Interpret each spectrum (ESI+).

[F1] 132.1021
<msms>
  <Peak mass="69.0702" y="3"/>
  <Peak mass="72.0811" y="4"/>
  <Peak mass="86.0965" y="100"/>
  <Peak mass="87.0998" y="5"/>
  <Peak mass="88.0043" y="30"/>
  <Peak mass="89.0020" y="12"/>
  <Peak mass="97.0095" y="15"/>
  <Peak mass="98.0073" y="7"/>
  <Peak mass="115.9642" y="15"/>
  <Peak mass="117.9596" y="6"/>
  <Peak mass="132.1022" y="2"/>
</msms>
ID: Ion C6H14NO2+, likely [M+H]+ of C6H13NO2; structure open. Likely class: Carboxylic acids and derivatives. Confidence 0.99. Elutes at 348 s.
Ranked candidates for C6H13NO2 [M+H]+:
Leucine, CC(C)CC(N)C(=O)O: 13%
Isoleucine, CCC(C)C(N)C(=O)O: 6%
Norleucine, CCCCC(N)C(=O)O: 4%
other: 77%

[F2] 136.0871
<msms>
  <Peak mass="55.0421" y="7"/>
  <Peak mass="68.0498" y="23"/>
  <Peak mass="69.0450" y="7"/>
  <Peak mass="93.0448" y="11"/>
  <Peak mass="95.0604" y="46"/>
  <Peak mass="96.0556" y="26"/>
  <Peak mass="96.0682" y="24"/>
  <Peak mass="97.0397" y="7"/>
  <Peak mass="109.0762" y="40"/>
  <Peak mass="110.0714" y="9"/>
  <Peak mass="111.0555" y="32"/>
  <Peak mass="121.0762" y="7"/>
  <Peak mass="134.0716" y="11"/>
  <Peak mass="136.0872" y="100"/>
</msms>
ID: Composition C7H10N3+; not identified further. Confidence 0.94. Elutes at 423 s.

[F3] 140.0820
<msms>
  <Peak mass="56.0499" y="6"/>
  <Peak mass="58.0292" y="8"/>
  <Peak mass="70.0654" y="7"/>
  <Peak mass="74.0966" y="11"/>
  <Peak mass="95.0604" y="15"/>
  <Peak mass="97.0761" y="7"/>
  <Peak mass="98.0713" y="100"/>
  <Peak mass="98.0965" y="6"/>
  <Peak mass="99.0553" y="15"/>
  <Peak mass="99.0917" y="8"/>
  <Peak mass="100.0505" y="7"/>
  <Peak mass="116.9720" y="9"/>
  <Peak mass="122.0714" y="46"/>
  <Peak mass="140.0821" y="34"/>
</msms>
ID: Ion C6H10N3O+, likely [M+H]+ of C6H9N3O; structure open. Confidence 0.85. Elutes at 438 s.

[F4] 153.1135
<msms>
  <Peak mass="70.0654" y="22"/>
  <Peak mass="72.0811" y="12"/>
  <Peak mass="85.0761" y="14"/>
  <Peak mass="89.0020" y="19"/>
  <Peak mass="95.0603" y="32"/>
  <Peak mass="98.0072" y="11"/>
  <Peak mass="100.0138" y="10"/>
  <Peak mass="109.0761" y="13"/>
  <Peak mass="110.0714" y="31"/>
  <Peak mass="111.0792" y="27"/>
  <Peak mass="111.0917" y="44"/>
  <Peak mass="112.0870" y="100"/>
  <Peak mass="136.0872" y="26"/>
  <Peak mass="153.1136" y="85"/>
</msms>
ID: Composition C7H13N4+; not identified further. Confidence 1.00. Elutes at 420 s.

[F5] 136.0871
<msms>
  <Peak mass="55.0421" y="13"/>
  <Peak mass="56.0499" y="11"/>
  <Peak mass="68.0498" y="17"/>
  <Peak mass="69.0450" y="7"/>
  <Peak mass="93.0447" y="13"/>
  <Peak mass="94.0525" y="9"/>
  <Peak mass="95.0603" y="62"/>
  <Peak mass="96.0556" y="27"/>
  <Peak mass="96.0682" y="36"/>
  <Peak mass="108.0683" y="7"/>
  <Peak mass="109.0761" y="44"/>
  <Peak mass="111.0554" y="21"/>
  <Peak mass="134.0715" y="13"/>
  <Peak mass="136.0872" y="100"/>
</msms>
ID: Composition C7H10N3+; not identified further. Confidence 0.94. Elutes at 444 s.

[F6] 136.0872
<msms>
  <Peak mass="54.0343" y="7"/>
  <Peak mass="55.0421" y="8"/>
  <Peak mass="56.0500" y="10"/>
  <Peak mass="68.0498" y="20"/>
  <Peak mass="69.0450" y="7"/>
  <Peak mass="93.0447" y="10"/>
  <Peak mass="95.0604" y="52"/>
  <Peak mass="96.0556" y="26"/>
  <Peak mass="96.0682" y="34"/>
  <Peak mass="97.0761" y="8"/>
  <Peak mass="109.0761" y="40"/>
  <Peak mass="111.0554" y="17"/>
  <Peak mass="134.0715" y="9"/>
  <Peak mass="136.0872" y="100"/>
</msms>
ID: Composition C7H10N3+; not identified further. Confidence 0.94. Elutes at 433 s.

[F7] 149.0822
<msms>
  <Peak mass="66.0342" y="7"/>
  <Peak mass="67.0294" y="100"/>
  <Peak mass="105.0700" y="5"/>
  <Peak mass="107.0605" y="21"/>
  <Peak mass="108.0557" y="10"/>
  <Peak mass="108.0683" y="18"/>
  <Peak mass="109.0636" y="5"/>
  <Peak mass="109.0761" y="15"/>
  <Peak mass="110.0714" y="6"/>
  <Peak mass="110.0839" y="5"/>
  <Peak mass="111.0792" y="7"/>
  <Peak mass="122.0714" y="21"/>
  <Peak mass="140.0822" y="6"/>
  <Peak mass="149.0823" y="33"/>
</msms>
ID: Composition C7H9N4+; not identified further. Confidence 1.00. Elutes at 432 s.

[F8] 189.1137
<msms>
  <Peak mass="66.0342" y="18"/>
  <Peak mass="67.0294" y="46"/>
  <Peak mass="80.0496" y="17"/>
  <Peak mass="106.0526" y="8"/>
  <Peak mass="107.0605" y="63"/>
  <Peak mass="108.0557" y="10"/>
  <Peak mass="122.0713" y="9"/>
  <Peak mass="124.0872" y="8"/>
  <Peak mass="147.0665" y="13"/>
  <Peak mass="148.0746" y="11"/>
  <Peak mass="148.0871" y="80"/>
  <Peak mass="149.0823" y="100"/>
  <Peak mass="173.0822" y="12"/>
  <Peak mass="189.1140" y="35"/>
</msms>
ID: Ion formula probably C10H13N4+. Confidence 0.69. Elutes at 444 s.

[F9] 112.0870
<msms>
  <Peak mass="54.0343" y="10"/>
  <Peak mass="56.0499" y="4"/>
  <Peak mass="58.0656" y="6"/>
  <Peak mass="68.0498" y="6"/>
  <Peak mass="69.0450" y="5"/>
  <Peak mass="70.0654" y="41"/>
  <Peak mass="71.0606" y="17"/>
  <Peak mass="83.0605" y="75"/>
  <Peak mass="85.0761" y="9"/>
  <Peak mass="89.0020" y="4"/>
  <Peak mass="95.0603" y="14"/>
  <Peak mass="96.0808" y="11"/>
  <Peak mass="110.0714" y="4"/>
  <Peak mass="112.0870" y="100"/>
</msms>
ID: Composition C5H10N3+; not identified further. Confidence 1.00. Elutes at 438 s.

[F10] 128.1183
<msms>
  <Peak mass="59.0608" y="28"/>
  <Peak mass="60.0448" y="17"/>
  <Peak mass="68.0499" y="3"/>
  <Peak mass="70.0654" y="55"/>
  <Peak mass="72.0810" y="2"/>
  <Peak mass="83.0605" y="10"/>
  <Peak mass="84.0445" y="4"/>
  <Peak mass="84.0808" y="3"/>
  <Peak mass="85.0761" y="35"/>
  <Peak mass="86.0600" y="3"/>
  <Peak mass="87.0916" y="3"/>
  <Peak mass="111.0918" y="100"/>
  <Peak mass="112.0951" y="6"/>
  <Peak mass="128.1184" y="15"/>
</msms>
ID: Composition C6H14N3+; not identified further. Confidence 1.00. Elutes at 447 s.
Ranked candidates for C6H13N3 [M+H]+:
2-(2-methyl-4,5-dihydroimidazol-1-yl)ethanamine, CC1=NCCN1CCN: 10%
other: 90%

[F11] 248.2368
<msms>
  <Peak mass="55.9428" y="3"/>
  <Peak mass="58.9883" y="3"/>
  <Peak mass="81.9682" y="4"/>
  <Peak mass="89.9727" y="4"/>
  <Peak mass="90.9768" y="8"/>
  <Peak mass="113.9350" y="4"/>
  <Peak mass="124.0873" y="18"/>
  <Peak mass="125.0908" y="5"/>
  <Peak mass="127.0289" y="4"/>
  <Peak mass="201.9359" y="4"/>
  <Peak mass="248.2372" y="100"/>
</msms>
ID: Unassigned. Elutes at 274 s.

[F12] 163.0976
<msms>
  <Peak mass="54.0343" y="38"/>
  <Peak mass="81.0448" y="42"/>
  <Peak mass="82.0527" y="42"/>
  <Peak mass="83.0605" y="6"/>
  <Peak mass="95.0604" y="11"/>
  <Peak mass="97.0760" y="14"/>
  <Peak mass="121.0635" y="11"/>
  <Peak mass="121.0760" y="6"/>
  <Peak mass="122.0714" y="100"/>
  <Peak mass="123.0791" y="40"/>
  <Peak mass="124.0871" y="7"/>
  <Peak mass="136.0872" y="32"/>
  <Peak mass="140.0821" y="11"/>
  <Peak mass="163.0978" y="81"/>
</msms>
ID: Composition C8H11N4+; not identified further. Confidence 1.00. Elutes at 439 s.

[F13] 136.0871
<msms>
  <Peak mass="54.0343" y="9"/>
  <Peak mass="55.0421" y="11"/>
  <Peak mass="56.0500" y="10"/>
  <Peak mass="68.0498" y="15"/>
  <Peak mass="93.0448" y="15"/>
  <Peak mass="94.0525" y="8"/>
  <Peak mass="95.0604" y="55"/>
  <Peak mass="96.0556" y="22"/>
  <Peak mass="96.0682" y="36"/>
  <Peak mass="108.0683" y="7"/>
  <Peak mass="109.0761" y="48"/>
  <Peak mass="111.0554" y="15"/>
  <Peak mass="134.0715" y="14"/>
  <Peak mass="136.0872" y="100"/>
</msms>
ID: Composition C7H10N3+; not identified further. Confidence 0.94. Elutes at 454 s.

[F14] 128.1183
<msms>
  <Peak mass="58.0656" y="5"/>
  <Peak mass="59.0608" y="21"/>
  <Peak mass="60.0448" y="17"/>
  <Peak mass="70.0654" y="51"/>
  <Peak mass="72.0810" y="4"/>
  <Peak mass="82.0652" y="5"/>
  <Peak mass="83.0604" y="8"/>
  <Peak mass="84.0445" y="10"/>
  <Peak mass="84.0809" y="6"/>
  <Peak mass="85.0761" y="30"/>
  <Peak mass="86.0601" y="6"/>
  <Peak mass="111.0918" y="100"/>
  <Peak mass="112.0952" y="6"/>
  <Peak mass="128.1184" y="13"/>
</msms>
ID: Composition C6H14N3+; not identified further. Confidence 1.00. Elutes at 415 s.
Ranked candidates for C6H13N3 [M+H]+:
2-(2-methyl-4,5-dihydroimidazol-1-yl)ethanamine, CC1=NCCN1CCN: 10%
other: 90%

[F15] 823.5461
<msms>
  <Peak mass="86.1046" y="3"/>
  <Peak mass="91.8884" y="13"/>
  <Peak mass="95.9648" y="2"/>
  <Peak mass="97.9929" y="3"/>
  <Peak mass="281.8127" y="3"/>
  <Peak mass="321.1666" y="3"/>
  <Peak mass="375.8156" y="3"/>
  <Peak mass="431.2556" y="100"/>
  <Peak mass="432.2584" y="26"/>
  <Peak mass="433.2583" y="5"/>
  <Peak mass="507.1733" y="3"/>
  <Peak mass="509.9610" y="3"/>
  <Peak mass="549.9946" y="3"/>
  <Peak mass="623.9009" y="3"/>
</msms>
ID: Not annotated. Elutes at 296 s.

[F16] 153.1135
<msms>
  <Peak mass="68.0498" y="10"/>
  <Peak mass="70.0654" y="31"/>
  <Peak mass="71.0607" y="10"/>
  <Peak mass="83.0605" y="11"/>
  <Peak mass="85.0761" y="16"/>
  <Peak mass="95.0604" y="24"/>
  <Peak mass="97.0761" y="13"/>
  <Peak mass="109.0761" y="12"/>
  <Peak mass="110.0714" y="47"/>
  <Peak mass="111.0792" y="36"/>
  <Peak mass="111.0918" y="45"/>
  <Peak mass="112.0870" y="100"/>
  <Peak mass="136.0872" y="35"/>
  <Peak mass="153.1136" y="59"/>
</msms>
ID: Composition C7H13N4+; not identified further. Confidence 0.98. Elutes at 448 s.

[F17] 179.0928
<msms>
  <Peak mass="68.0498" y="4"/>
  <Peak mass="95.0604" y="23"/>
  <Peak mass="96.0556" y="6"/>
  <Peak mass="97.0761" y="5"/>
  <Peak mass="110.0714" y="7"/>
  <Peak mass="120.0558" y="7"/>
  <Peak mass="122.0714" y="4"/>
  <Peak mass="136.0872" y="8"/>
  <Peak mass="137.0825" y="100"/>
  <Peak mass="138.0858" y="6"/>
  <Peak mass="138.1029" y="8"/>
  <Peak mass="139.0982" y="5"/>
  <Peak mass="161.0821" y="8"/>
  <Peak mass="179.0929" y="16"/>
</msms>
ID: Composition C8H11N4O+; not identified further. Confidence 0.96. Elutes at 453 s.

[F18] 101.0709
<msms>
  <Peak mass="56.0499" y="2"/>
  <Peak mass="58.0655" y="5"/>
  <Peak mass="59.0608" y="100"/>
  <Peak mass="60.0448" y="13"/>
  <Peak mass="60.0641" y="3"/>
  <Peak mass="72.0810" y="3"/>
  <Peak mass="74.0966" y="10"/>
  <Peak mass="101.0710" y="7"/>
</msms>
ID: Ion C4H9N2O+, likely [M+H]+ of C4H8N2O; structure open. Likely class: Carboxylic acids and derivatives. Confidence 0.90. Elutes at 424 s.
Ranked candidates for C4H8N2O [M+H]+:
CC(=O)N(C)C=N (in silico): 20%
other: 80%

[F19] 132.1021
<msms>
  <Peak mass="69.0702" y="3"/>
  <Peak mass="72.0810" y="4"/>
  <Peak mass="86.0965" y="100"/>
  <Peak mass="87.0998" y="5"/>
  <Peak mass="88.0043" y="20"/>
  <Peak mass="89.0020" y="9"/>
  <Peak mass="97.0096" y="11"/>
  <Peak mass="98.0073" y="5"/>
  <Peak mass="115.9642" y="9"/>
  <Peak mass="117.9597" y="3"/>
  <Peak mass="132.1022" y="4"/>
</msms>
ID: Ion C6H14NO2+, likely [M+H]+ of C6H13NO2; structure open. Likely class: Carboxylic acids and derivatives. Confidence 1.00. Elutes at 333 s.
Ranked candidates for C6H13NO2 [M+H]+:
Leucine, CC(C)CC(N)C(=O)O: 13%
Isoleucine, CCC(C)C(N)C(=O)O: 6%
Norleucine, CCCCC(N)C(=O)O: 4%
other: 77%

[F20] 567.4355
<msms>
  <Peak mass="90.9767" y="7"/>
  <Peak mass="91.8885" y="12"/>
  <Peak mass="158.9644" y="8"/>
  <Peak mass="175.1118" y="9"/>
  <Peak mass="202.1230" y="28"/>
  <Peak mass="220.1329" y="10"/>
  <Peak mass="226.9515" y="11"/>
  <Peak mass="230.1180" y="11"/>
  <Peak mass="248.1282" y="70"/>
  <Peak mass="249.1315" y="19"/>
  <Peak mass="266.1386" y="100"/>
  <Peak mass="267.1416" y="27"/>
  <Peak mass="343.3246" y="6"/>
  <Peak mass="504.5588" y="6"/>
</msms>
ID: No confident match or formula. Elutes at 451 s.

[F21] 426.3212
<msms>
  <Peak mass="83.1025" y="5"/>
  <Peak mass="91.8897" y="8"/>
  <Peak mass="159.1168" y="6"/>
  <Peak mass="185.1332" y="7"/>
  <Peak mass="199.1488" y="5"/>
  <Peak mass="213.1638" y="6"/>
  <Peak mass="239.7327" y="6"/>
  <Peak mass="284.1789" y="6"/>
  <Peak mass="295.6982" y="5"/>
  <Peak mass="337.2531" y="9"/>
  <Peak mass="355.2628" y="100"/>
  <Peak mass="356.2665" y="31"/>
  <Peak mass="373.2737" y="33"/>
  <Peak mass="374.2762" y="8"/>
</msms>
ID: [M+NH4]+ of C24H40O5: cholic acid, CC(CCC(=O)O)C1CCC2C3C(O)CC4CC(O)CCC4(C)C3CC(O)C12C, or an isomer much like it. Likely class: Steroids and steroid derivatives. Confidence 0.95. Elutes at 277 s.
Ranked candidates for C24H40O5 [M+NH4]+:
cholic acid, CC(CCC(=O)O)C1CCC2C3C(O)CC4CC(O)CCC4(C)C3CC(O)C12C: 43%
Muricholic acid, CC(CCC(=O)O)C1CCC2C3C(O)C(O)C4CC(O)CCC4(C)C3CCC12C: 10%
CC(CCC(=O)O)C1C(O)CC2C3C(O)CC4CCCCC4(C)C3CC(O)C21C: 7%
CC(CCC(=O)O)C1CC(O)C2C3CCC4CC(O)CCC4(C)C3C(O)CC12C: 5%
1,3,12-Trihydroxycholan-24-oic acid, CC(CCC(=O)O)C1CCC2C3CCC4CC(O)CC(O)C4(C)C3CC(O)C12C: 4%
other: 31%

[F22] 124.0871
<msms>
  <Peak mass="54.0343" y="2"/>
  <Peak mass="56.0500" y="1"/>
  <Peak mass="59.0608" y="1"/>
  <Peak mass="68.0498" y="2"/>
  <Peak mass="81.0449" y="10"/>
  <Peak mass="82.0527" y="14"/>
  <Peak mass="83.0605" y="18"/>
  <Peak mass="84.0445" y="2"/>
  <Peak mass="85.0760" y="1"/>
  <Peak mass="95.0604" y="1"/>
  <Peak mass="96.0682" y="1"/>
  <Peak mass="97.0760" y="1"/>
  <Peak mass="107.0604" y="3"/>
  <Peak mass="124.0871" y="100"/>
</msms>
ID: Composition C6H10N3+; not identified further. Confidence 1.00. Elutes at 441 s.

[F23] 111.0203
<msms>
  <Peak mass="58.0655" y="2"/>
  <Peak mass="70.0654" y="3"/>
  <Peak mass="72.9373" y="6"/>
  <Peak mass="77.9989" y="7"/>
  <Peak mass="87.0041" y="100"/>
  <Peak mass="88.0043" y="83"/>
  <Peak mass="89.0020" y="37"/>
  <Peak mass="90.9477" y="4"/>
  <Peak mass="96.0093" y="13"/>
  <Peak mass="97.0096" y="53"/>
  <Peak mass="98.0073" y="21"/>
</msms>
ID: No annotation. Elutes at 371 s.

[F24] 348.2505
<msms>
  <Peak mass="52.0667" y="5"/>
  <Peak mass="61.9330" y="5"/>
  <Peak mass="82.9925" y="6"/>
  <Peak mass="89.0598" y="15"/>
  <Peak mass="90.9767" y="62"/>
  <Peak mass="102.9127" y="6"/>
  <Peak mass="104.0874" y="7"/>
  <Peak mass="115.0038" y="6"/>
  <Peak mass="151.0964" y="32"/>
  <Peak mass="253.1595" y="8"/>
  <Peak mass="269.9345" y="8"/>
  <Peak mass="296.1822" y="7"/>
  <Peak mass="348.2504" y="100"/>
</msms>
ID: No confident match or formula. Elutes at 406 s.

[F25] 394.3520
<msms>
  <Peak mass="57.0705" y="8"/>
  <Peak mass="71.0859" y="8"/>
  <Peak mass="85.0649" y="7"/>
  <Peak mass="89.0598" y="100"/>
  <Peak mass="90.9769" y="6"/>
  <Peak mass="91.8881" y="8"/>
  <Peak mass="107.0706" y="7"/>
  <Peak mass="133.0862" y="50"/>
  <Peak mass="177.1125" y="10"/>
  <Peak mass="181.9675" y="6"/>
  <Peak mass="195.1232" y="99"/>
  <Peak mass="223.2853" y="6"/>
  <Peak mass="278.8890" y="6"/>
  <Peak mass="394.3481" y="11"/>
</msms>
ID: Ion C21H48NO5+, likely [M+NH4]+ of C21H44O5; structure open. Likely class: Organooxygen compounds. Confidence 0.96. Elutes at 376 s.
Ranked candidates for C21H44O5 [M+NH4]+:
2-[2-[2-(2-tridecoxyethoxy)ethoxy]ethoxy]ethanol, CCCCCCCCCCCCCOCCOCCOCCOCCO: 13%
2-[2-[2-(2-tridecan-7-yloxyethoxy)ethoxy]ethoxy]ethanol, CCCCCCC(CCCCCC)OCCOCCOCCOCCO: 6%
CCCCCCCCCCCC(C)OCCOCCOCCOCCO (in silico): 4%
other: 77%

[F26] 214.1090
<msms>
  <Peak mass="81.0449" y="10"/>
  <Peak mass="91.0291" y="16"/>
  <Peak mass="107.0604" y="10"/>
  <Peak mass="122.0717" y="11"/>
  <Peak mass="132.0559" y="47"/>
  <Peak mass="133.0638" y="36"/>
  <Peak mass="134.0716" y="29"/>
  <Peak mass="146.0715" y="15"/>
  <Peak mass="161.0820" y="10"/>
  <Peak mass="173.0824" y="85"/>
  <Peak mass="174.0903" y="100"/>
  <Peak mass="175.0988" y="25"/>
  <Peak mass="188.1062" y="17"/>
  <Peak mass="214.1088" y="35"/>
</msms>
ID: Composition C11H12N5+; not identified further. Confidence 0.96. Elutes at 453 s.

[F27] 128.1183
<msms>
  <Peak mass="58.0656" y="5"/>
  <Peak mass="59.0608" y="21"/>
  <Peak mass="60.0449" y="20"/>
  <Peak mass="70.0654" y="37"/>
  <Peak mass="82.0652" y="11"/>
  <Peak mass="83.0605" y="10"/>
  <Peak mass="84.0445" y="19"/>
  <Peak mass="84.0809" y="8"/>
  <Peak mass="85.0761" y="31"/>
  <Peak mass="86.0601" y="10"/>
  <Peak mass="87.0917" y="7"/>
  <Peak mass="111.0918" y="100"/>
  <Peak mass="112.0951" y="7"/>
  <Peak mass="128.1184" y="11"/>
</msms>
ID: Composition C6H14N3+; not identified further. Confidence 1.00. Elutes at 405 s.
Ranked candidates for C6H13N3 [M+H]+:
2-(2-methyl-4,5-dihydroimidazol-1-yl)ethanamine, CC1=NCCN1CCN: 10%
other: 90%

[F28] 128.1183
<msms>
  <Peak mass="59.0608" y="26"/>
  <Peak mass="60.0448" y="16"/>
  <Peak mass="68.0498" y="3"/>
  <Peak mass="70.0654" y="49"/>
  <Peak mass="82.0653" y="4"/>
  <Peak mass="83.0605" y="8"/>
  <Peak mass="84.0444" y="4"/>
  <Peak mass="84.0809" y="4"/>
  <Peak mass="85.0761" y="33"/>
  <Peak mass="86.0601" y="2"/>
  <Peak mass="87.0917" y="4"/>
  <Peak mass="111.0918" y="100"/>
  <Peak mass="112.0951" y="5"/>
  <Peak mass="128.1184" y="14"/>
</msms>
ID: Composition C6H14N3+; not identified further. Confidence 1.00. Elutes at 426 s.
Ranked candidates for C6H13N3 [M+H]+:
2-(2-methyl-4,5-dihydroimidazol-1-yl)ethanamine, CC1=NCCN1CCN: 10%
other: 90%

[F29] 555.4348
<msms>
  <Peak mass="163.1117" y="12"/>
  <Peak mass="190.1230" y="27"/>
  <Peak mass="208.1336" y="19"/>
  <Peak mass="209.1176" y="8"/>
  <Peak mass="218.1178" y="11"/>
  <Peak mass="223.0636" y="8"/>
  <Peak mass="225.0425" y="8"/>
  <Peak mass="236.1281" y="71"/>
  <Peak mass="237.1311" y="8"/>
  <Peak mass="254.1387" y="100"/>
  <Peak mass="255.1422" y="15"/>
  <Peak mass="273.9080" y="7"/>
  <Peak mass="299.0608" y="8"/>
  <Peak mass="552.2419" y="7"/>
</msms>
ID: Unassigned. Elutes at 445 s.

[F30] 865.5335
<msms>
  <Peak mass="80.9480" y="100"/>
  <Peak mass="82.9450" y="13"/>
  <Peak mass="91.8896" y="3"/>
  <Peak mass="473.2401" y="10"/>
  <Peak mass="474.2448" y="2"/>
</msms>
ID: Unknown. Elutes at 293 s.

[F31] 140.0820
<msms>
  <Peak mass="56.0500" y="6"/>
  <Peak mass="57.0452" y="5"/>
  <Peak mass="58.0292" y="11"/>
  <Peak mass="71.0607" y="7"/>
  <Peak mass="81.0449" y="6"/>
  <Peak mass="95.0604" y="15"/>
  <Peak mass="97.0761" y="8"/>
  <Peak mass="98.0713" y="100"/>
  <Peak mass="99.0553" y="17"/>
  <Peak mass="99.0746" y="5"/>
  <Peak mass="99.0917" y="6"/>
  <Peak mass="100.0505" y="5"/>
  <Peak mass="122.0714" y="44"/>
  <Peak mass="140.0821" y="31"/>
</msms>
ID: Ion C6H10N3O+, likely [M+H]+ of C6H9N3O; structure open. Confidence 0.85. Elutes at 450 s.

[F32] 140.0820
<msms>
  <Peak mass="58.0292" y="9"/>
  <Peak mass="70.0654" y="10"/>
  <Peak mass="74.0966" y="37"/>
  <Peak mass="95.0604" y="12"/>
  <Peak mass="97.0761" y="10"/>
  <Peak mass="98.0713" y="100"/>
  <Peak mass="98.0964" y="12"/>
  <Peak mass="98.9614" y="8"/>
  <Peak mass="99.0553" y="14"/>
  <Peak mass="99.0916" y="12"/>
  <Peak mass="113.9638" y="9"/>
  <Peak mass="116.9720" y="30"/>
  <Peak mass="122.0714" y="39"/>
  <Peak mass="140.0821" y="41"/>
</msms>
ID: Ion C6H10N3O+, likely [M+H]+ of C6H9N3O; structure open. Confidence 0.91. Elutes at 428 s.

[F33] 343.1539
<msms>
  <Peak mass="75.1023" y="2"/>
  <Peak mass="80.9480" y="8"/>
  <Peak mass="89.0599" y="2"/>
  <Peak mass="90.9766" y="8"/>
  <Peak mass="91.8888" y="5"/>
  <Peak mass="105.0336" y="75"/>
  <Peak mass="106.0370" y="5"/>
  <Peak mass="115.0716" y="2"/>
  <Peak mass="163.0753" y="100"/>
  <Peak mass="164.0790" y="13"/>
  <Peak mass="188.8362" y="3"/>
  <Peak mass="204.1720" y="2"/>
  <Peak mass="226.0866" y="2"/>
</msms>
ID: No annotation. Elutes at 334 s.

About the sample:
Species: Prevotella disiens
Mass spectrometer: Q Exactive
Preparation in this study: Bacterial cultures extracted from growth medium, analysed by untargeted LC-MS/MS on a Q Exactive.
Strain: G000613345 | Prevotella disiens A022
Title: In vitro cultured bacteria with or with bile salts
Tags: Bile acids, Mono-culture
